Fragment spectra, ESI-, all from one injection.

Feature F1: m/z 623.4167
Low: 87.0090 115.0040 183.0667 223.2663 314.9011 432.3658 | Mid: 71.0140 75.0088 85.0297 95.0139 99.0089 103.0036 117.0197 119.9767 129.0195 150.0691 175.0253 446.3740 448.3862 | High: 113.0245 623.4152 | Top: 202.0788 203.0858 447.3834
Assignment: C35H59O9-; most likely C35H60O9 as [M-H]-. No structure assigned. Estimated probability 0.91. Retention time: 1.1 min. Energy setting: 30.

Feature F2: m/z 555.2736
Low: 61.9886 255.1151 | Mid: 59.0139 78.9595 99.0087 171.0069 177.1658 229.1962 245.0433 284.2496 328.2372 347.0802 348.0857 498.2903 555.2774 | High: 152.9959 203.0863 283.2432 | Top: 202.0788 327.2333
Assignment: Peaks explained: 327.2333 C22H31O2-, 283.2432 C21H31-, 245.0433 C6H14O8P-, 152.9959 C3H6O5P-. Fragments are those of a lysophosphatidylglycerol. Mass fits LPG 22:6, C28H45O9P, as [M-H]-. Retention time: 1.0 min. Energy setting: 30.

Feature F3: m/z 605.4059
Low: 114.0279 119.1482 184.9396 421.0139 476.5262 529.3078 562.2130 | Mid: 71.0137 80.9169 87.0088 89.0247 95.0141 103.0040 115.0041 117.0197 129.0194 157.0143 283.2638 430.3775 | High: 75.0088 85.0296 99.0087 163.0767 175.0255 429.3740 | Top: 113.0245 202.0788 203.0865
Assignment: Assigned ions: 163.0767 C10H11O2-, 113.0245 C5H5O3-. C35H57O8-; most likely C35H58O8 as [M-H]-. No structure assigned. Estimated probability 0.93. Retention time: 0.9 min. Energy setting: 30.
Chance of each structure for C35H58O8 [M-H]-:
  Cc1c(C)c2c(c(C)c1OC1OC(C(=O)O)C(O)C(O)C1O)CCC(C)(CCCC(C)CCCC(C)CCCC(C)C)O2 (in silico), p=19%
  something else, p=81%

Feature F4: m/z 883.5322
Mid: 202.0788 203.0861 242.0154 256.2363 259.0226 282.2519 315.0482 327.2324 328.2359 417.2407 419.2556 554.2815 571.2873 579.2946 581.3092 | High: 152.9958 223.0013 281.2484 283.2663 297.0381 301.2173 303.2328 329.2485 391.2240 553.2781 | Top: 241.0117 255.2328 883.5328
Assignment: [M+Na-2H]- of PI 36:2, C45H83O13P. This ion alone may not settle the call. Estimated probability 0.90. Retention time: 1.4 min. Energy setting: 30.

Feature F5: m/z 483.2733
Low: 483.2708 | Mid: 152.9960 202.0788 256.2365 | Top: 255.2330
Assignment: Fragments: 255.2330 C16H31O2-, 152.9960 C3H6O5P-. [M-H]- of LPG 16:0, C22H45O9P (rule-based lipid annotation). Retention time: 1.0 min. Energy setting: 30.

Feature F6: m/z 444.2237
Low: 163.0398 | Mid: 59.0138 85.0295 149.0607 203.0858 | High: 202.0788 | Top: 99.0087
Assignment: Main product ions: 149.0607 C9H9O2-, 99.0087 C4H3O3-, 85.0295 C4H5O2-, 59.0138 C2H3O2-. Level 4: C21H35NO9 | [M-H]-. Retention time: 1.4 min. Energy setting: 30.

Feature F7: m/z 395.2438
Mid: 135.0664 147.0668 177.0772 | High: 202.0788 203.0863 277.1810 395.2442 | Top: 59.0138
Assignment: Fragments: 277.1810 C17H25O3-, 177.0772 C7H13O5-, 147.0668 C6H11O4-, 135.0664 C5H11O4-, 59.0138 C2H3O2-. Ion formula C22H35O6-; adduct and structure open. Estimated probability 1.00. Retention time: 1.2 min. Energy setting: 30.

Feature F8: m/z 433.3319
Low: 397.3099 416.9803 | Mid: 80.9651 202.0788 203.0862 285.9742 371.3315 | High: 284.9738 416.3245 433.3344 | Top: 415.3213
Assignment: Peaks explained: 415.3213 C27H43O3-, 371.3315 C26H43O-. Ion formula C27H45O4-; adduct and structure open. Estimated probability 0.97. Retention time: 1.2 min. Energy setting: 30.

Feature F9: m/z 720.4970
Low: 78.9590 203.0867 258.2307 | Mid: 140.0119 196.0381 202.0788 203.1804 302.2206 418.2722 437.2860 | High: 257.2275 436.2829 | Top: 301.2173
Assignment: Assigned ions: 436.2829 C21H43NO6P-, 301.2173 C20H29O2-, 257.2275 C19H29-. C41H71NO7P-; most likely C41H72NO7P as [M-H]-. No structure assigned. Estimated probability 0.99. Retention time: 1.4 min. Energy setting: 30.

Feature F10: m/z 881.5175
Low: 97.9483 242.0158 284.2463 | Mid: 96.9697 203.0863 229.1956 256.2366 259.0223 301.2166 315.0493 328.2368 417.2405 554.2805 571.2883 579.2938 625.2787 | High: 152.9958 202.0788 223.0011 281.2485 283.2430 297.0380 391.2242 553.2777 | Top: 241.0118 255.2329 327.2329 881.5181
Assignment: Fragment formulas: 553.2777 C25H46O11P-, 391.2242 C19H36O6P-, 327.2329 C22H31O2-, 255.2329 C16H31O2-, 241.0118 C6H10O8P-, 152.9958 C3H6O5P-. PI 16:0_22:6, C47H79O13P, [M-H]-; phosphatidylinositol by its class-specific fragments. Double-bond positions are not determined. Retention time: 1.4 min. Energy setting: 30.

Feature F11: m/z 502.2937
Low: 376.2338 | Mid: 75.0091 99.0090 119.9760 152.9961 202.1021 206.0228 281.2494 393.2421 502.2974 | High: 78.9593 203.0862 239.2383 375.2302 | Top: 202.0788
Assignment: Main product ions: 393.2421 C19H38O6P-, 375.2302 C19H36O5P-, 239.2383 C16H31O-, 152.9961 C3H6O5P-, 99.0090 C4H3O3-, 78.9593 O3P-. Formula C25H46NO7P ([M-H]-), rings plus double bonds: 4. No structure assigned. Retention time: 1.1 min. Energy setting: 30.

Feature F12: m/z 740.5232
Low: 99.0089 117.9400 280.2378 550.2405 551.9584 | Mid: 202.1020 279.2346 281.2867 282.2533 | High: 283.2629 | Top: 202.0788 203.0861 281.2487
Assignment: [M-H]- of PE 36:3, C41H76NO8P. Estimated probability 0.96. Retention time: 1.2 min. Energy setting: 30.

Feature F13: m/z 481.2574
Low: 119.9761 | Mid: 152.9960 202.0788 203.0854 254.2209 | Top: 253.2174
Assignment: Peaks explained: 253.2174 C16H29O2-, 152.9960 C3H6O5P-. [M-H]- of LPG 16:1, C22H43O9P (rule-based lipid annotation). Retention time: 1.1 min. Energy setting: 30.

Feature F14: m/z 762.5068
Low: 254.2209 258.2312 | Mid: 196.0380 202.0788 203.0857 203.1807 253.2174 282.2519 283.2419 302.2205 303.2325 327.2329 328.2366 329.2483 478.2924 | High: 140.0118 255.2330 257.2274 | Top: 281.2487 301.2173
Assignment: Main product ions: 301.2173 C20H29O2-, 281.2487 C18H33O2-, 257.2274 C19H29-, 255.2330 C16H31O2-. Fragments are those of a phosphatidylethanolamine. Mass fits PE 18:1_20:5, C43H74NO8P, as [M-H]-. Retention time: 1.4 min. Energy setting: 30.

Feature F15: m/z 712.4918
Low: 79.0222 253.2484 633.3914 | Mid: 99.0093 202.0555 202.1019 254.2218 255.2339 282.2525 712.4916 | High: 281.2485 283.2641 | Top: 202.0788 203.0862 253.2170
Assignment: Fragments: 283.2641 C18H35O2-, 281.2485 C18H33O2-, 255.2339 C16H31O2-, 253.2170 C16H29O2-, 99.0093 C4H3O3-. C39H71NO8P-; most likely C39H72NO8P as [M-H]-. No structure assigned. Estimated probability 0.93. Retention time: 1.1 min. Energy setting: 30.

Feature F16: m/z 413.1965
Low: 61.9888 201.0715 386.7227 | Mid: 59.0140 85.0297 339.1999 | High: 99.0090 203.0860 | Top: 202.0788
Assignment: Main product ions: 99.0090 C4H3O3-, 85.0297 C4H5O2-, 59.0140 C2H3O2-. Formula only (level 4): C24H30O6, [M-H]-. Retention time: 1.1 min. Energy setting: 30.

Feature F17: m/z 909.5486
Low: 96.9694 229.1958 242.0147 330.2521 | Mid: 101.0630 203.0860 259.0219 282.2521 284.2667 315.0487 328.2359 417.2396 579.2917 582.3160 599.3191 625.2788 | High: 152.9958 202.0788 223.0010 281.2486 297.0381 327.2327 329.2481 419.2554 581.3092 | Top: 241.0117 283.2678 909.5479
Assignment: phosphatidylinositol; PI 18:1_22:5; C49H83O13P; [M-H]-. Retention time: 1.4 min. Energy setting: 30.

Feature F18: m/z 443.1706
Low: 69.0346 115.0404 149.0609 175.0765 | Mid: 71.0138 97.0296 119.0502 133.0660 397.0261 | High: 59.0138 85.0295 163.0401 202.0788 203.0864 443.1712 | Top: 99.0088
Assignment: Peaks explained: 163.0401 C9H7O3-, 133.0660 C9H9O-, 99.0088 C4H3O3-, 97.0296 C5H5O2-, 85.0295 C4H5O2-, 59.0138 C2H3O2-. Best ion formula, uncertain: C24H27O8-. Estimated probability 0.83. Retention time: 1.4 min. Energy setting: 30.

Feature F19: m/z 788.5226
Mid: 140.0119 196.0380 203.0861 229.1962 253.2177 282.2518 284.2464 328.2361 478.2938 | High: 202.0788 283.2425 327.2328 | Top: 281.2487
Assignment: Assigned ions: 327.2328 C22H31O2-, 281.2487 C18H33O2-. PE 18:1_22:6, C45H76NO8P, [M-H]-; phosphatidylethanolamine by its class-specific fragments. Retention time: 1.4 min. Energy setting: 30.

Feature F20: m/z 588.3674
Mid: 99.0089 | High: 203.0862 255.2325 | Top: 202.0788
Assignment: Fragments: 255.2325 C16H31O2-, 99.0089 C4H3O3-. Level 4: C30H56NO8P | [M-H]-. Retention time: 1.2 min. Energy setting: 30.

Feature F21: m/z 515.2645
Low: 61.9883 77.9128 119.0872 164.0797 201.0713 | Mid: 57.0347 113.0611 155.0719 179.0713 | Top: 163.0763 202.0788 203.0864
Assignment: Peaks explained: 179.0713 C10H11O3-, 163.0763 C10H11O2-, 155.0719 C8H11O3-, 113.0611 C6H9O2-, 57.0347 C3H5O-. Ion C29H39O8-; neutral C29H40O8, RDBE 10; structure open. Retention time: 1.2 min. Energy setting: 30.

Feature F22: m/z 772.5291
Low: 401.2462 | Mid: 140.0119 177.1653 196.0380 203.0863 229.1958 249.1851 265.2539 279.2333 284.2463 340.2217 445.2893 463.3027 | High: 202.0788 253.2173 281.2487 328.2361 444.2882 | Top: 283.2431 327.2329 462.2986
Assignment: Fragment formulas: 462.2986 C23H45NO6P-, 327.2329 C22H31O2-, 283.2431 C21H31-. C45H76NO7P, [M-H]-: PE O-40:8 or an isomer (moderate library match). Only the total of carbons and double bonds is known. Retention time: 1.4 min. Energy setting: 30.

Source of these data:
Instrument: Thermo Orbitrap Exploris 120
Run type: pooled QC
Run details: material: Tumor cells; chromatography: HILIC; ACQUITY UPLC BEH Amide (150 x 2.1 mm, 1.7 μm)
Data set: Comparative Untargeted Metabolomics of TIGAR-Knockout and Control HT29 CL.16E Cells
